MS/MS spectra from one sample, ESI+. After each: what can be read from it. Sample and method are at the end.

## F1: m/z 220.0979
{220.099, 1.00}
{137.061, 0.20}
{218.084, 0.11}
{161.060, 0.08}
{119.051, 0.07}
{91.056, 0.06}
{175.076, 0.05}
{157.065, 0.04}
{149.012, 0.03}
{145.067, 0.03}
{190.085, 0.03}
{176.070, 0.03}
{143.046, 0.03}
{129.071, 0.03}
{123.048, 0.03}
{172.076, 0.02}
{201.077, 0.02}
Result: Ion formula C12H14NO3+; adduct and structure open. Estimated probability 1.00. Eluted at 2.1 min.
Peak assignments: m/z 220.099 C12H14NO3+ (precursor); m/z 175.076 C11H11O2+ (CH3NO lost); m/z 172.076 C11H10NO+ (CH4O2 lost); m/z 161.060 C10H9O2+ (C2H5NO lost); m/z 157.065 C11H9O+ (CH5NO2 lost); m/z 145.067 C10H9O+ (C2H5NO2 lost); m/z 137.061 C8H9O2+ (C4H5NO lost); m/z 129.071 C10H9+ (C2H5NO3 lost); m/z 119.051 C8H7O+; m/z 91.056 C7H7+

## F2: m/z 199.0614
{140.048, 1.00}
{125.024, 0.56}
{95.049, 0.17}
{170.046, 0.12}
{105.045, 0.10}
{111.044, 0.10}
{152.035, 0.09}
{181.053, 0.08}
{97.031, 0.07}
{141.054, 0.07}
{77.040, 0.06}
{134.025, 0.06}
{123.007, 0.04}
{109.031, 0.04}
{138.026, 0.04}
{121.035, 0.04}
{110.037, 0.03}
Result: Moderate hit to Syringic acid, COc1cc(C(=O)O)cc(OC)c1O; C9H10O5 as [M+H]+. The formula is firmer than the structure. Class: Benzenoids > Benzene and substituted derivatives. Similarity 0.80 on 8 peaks. Eluted at 0.9 min.
Peak assignments: m/z 125.024 C6H5O3+ (C3H6O2 lost); m/z 111.044 C6H7O2+ (C3H4O3 lost); m/z 97.031 C5H5O2+; m/z 95.049 C6H7O+; m/z 77.040 C6H5+

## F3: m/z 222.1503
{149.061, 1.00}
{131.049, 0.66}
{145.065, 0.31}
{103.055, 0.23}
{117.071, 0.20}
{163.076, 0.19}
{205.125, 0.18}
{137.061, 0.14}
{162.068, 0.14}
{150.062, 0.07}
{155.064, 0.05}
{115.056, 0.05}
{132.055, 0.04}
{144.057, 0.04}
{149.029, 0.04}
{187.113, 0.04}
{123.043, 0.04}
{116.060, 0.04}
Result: Ion formula C13H20NO2+; adduct and structure open. Likely class: Tetrahydroisoquinolines. Estimated probability 1.00. Eluted at 1.8 min.
Peak assignments: m/z 205.125 C13H17O2+ (NH3 lost); m/z 163.076 C10H11O2+ (C3H9N lost); m/z 149.061 C9H9O2+ (C4H11N lost); m/z 145.065 C10H9O+ (C3H11NO lost); m/z 137.061 C8H9O2+ (C5H11N lost); m/z 117.071 C9H9+; m/z 115.056 C9H7+; m/z 103.055 C8H7+

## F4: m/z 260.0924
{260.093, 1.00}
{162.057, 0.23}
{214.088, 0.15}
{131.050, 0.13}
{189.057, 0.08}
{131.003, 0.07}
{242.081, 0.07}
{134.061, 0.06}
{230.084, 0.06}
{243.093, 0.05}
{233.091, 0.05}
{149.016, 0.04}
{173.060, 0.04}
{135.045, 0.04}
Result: Ion formula probably C14H14NO4+. Estimated probability 0.73. Eluted at 1.4 min.
Peak assignments: m/z 260.093 C14H14NO4+ (precursor); m/z 242.081 C14H12NO3+ (H2O lost); m/z 230.084 C13H12NO3+ (CH2O lost); m/z 214.088 C13H12NO2+ (CH2O2 lost); m/z 189.057 C11H9O3+ (C3H5NO lost); m/z 173.060 C11H9O2+ (C3H5NO2 lost); m/z 162.057 C9H8NO2+ (C5H6O2 lost); m/z 135.045 C8H7O2+; m/z 134.061 C8H8NO+; m/z 131.050 C9H7O+

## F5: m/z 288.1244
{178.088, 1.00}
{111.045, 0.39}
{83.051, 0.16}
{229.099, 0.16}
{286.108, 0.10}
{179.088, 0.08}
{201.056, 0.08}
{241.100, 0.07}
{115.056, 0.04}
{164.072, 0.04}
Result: Ion formula C16H18NO4+; adduct and structure open. Estimated probability 0.96. Eluted at 1.3 min.
Peak assignments: m/z 201.056 C12H9O3+ (C4H9NO lost); m/z 179.088 C14H11+; m/z 178.088 C10H12NO2+; m/z 164.072 C9H10NO2+; m/z 115.056 C9H7+; m/z 111.045 C6H7O2+; m/z 83.051 C5H7O+

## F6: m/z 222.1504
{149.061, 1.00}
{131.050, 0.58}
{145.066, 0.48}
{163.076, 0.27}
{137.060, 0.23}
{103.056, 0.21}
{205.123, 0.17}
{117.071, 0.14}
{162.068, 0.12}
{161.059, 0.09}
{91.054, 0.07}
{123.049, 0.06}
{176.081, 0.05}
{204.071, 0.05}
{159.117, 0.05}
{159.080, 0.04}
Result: Ion formula C13H20NO2+; adduct and structure open. Likely class: Tetrahydroisoquinolines. Estimated probability 1.00. Eluted at 1.8 min.
Peak assignments: m/z 205.123 C13H17O2+ (NH3 lost); m/z 163.076 C10H11O2+ (C3H9N lost); m/z 159.117 C12H15+ (CH5NO2 lost); m/z 159.080 C11H11O+ (C2H9NO lost); m/z 149.061 C9H9O2+ (C4H11N lost); m/z 145.066 C10H9O+ (C3H11NO lost); m/z 137.060 C8H9O2+ (C5H11N lost); m/z 117.071 C9H9+; m/z 103.056 C8H7+; m/z 91.054 C7H7+

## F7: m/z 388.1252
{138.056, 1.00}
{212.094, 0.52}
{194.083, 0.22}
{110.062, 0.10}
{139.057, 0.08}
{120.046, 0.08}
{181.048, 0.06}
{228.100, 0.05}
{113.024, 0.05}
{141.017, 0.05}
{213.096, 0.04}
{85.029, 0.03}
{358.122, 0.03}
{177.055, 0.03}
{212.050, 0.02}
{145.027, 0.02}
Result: C16H22NO10+; most likely C16H21NO10 as [M+H]+. No structure assigned. Estimated probability 0.97. Eluted at 1.0 min.
Peak assignments: m/z 212.094 C10H14NO4+; m/z 194.083 C10H12NO3+; m/z 138.056 C7H8NO2+; m/z 120.046 C7H6NO+; m/z 113.024 C5H5O3+; m/z 110.062 C6H8NO+

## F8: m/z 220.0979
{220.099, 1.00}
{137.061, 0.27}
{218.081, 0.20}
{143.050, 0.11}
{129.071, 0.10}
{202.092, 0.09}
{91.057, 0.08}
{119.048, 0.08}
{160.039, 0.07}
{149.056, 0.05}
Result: Ion formula C12H14NO3+; adduct and structure open. Estimated probability 1.00. Eluted at 2.1 min.
Peak assignments: m/z 220.099 C12H14NO3+ (precursor); m/z 160.039 C9H6NO2+ (C3H8O lost); m/z 143.050 C10H7O+ (C2H7NO2 lost); m/z 137.061 C8H9O2+ (C4H5NO lost); m/z 129.071 C10H9+ (C2H5NO3 lost); m/z 119.048 C8H7O+

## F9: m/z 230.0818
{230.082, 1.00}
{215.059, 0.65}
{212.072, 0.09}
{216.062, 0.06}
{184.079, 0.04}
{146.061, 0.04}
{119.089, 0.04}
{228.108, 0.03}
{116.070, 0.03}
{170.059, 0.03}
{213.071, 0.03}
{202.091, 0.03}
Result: C13H12NO3+; most likely C13H11NO3 as [M+H]+. No structure assigned. Estimated probability 0.83. Eluted at 1.1 min.
Peak assignments: m/z 230.082 C13H12NO3+ (precursor); m/z 212.072 C13H10NO2+ (H2O lost); m/z 184.079 C12H10NO+ (CH2O2 lost); m/z 170.059 C11H8NO+ (C2H4O2 lost); m/z 146.061 C9H8NO+ (C4H4O2 lost)

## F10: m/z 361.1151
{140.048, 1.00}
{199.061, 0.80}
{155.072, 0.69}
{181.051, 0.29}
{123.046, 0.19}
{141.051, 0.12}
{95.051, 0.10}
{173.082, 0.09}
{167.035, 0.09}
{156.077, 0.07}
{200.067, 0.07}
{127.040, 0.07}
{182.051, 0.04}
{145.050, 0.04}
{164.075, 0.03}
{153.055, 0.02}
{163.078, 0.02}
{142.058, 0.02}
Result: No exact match. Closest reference: 1-O-(3,4,5-Trimethoxybenzoyl)-b-D-glucopyranoside, COc1cc(C(=O)OC2OC(CO)C(O)C(O)C2O)cc(OC)c1OC ([M+H]+ 375.1286), shifted by -14.0157 (-CH2). Formula C15H20O10, [M+H]+. The scaffold is a hypothesis. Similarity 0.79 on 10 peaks. Eluted at 1.0 min.
Peak assignments: m/z 199.061 C9H11O5+; m/z 181.051 C9H9O4+; m/z 155.072 C8H11O3+; m/z 153.055 C8H9O3+; m/z 123.046 C7H7O2+; m/z 95.051 C6H7O+

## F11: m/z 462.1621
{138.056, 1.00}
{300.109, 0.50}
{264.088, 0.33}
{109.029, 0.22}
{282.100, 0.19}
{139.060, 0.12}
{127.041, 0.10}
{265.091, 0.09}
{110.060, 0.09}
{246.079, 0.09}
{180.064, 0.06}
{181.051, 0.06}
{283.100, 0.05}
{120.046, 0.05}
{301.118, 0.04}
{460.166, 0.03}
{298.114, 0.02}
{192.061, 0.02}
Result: C19H28NO12+; most likely C19H27NO12 as [M+H]+. No structure assigned. Estimated probability 0.99. Eluted at 1.1 min.
Peak assignments: m/z 300.109 C13H18NO7+; m/z 283.100 C17H15O4+; m/z 282.100 C13H16NO6+; m/z 264.088 C13H14NO5+; m/z 246.079 C13H12NO4+; m/z 181.051 C9H9O4+; m/z 138.056 C7H8NO2+; m/z 127.041 C6H7O3+; m/z 120.046 C7H6NO+; m/z 110.060 C6H8NO+; m/z 109.029 C6H5O2+

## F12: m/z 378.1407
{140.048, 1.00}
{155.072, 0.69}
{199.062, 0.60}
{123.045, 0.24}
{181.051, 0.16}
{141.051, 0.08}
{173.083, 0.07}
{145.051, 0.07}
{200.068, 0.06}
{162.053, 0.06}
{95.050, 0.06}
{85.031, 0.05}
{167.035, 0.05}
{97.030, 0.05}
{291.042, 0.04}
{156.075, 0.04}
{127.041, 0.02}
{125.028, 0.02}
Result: Glucosyringic acid, COc1cc(C(=O)O)cc(OC)c1OC1OC(CO)C(O)C(O)C1O or a close isomer (C15H20O10, [M+NH4]+). Likely class: Tannins. Estimated probability 0.93. Eluted at 1.0 min.
Peak assignments: m/z 199.062 C9H11O5+; m/z 181.051 C9H9O4+; m/z 173.083 C8H13O4+; m/z 167.035 C8H7O4+; m/z 155.072 C8H11O3+; m/z 145.051 C6H9O4+; m/z 123.045 C7H7O2+; m/z 97.030 C5H5O2+; m/z 95.050 C6H7O+; m/z 85.031 C4H5O2+
Structure candidates for C15H20O10 [M+NH4]+, most likely first: Glucosyringic acid, COc1cc(C(=O)O)cc(OC)c1OC1OC(CO)C(O)C(O)C1O, p=0.40; Benzoic acid + 1O, 2MeO, O-Hex, COc1cc(C(=O)OC2OC(CO)C(O)C(O)C2O)cc(OC)c1O, p=0.12; not listed, p=0.48

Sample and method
Source given for the study: food metagenome
Instrument: maXis
Preparation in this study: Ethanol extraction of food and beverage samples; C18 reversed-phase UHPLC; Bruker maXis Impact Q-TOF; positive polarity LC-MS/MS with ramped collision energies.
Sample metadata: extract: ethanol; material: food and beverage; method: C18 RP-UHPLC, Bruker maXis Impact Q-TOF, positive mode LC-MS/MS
Dataset: Global Foodomics dataset 3500
